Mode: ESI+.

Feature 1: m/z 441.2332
86.0877[0.094]|116.0630[0.213] = C9H8+•|147.0709[0.114]|169.1290[0.606]|173.1230[0.059]|197.1246[0.526] = C5H17N4O4+|213.1189[0.059] = C5H17N4O5+|227.0999[0.676]|228.1049[0.096]|229.1150[0.072] = C5H17N4O6+|230.1092[0.098]|244.1267[0.594] = C10H18N3O4+|245.1103[0.275] = C5H17N4O7+|298.1733[0.061]|326.1690[1.000] = C15H24N3O5+|327.1702[0.105]|344.1794[0.069] = C15H26N3O6+|441.2326[0.731] = C20H33N4O7+ (precursor)
-> Ion C20H33N4O7+, likely [M+H]+ of C20H32N4O7; structure open. tR 54 s.
Structure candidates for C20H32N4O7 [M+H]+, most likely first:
CC(C)C(NC(=O)C1CCCN1)C(=O)NC(CCC(=O)O)C(=O)N1CCCC1C(=O)O (in silico), p=0.14
none of these, p=0.86

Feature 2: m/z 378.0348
91.0071[0.035]|116.0129[1.000]|117.0136[0.047]|118.9901[0.059] = C2H3N2O2S+|136.0100[0.933]|137.0138[0.042]|215.0396[0.052]|235.0377[0.961]|236.0394[0.109]|263.0208[0.453]|264.0262[0.047]
-> Level 4: C16H9F2N3O4S | [M+H]+. tR 78 s.

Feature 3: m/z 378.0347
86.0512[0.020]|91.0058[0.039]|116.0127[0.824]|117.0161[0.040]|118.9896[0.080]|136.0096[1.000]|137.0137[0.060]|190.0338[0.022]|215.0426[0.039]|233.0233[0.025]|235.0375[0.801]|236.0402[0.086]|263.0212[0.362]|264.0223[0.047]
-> Best formula C16H9F2N3O4S as [M+H]+; not identified further. tR 77 s.

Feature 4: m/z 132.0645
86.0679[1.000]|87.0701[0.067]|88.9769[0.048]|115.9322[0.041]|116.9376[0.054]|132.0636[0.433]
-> No confident match or formula. tR 405 s.

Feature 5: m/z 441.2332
84.0360[0.043]|86.0876[0.080]|116.0632[0.107]|130.0444[0.065]|147.0704[0.136]|169.1293[0.293]|173.1236[0.061]|197.1220[0.187]|201.1196[0.044]|213.1199[0.044] = C5H17N4O5+|227.0997[0.377]|229.1111[0.048]|230.1118[0.086] = C9H16N3O4+|244.1267[1.000] = C10H18N3O4+|245.1116[0.159] = C10H17N2O5+|326.1689[0.452] = C15H24N3O5+|327.1739[0.080]|441.2327[0.334] = C20H33N4O7+ (precursor)
-> Ion C20H33N4O7+, likely [M+H]+ of C20H32N4O7; structure open. tR 52 s.
Structure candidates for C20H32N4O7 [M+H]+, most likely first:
CC(C)C(NC(=O)C1CCCN1)C(=O)NC(CCC(=O)O)C(=O)N1CCCC1C(=O)O (in silico), p=0.14
none of these, p=0.86

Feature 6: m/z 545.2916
84.0360[0.042]|119.0748[0.285]|140.0655[0.072]|195.0719[0.064] = C4H11N4O5+|213.0850[0.044]|215.1357[1.000]|216.1389[0.089]|230.1102[0.636]|231.1139[0.056]|244.1261[0.055] = C5H18N5O6+|298.1745[0.117] = C14H24N3O4+|316.1845[0.468] = C14H26N3O5+|317.1866[0.081]|331.1595[0.584] = C13H23N4O6+|332.1584[0.089]|527.2809[0.258] = C23H39N6O8+|528.2796[0.064]|545.2924[0.144] = C23H41N6O9+ (precursor)
-> Ion C23H41N6O9+, likely [M+H]+ of C23H40N6O9; structure open. Class: Carboxylic acids and derivatives. tR 48 s.
Structure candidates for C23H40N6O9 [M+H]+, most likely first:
CC(C)C(NC(=O)C1CCCN1C(=O)C(NC(=O)C(CCC(N)=O)NC(=O)C(N)C(C)O)C(C)O)C(=O)O (in silico), p=0.22
none of these, p=0.78

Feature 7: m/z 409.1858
118.0581[0.105]|130.0577[0.022]|132.0757[0.050] = C4H10N3O2+|142.0596[0.041] = C5H8N3O2+|143.0677[0.043]|144.0754[0.084] = C5H10N3O2+|146.0542[0.295]|147.0585[0.034]|159.0871[0.070] = C5H11N4O2+|170.0546[0.024]|188.0663[1.000] = C6H10N3O4+|189.0690[0.108]|205.0934[0.588] = C6H13N4O4+|206.0972[0.052]
-> Composition C22H25N4O4+; not identified further. Class: Indoles and derivatives. tR 48 s.

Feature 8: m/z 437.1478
136.0529[0.207]|157.0772[0.056]|181.0708[0.052] = C7H9N4O2+|203.0749[1.000]|203.1229[0.069]|204.0768[0.084]|205.0728[0.041]|207.0829[0.281]|236.0943[0.073]|267.0585[0.138]|268.0764[0.043]|269.0766[0.080]|284.9448[0.069]|314.0611[0.045] = C12H8N7O4+|333.2072[0.050]|349.1113[0.060]|369.1019[0.054] = C16H11F2N8O+|419.1367[0.056] = C17H17F2N8O3+
-> Level 4: C17H18F2N8O4 | [M+H]+. tR 536 s.

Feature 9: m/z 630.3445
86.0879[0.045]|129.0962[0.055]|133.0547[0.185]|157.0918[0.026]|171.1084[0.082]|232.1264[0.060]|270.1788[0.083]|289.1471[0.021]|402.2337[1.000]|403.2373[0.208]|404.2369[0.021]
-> Ion C27H48N7O10+, likely [M+H]+ of C27H47N7O10; structure open. tR 55 s.

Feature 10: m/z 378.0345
91.0060[0.025]|116.0128[0.932]|117.0149[0.036]|118.9904[0.053] = C2H3N2O2S+|136.0100[0.846]|137.0125[0.047]|215.0399[0.054] = C12H5F2N2+|235.0378[1.000]|236.0407[0.117]|263.0209[0.407]|264.0240[0.048]
-> Formula C16H9F2N3O4S ([M+H]+), rings plus double bonds: 13. No structure assigned. tR 76 s.

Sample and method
Instrument: maXis
Run type: blank
Method: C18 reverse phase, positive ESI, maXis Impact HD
Project: HMP cultures full set
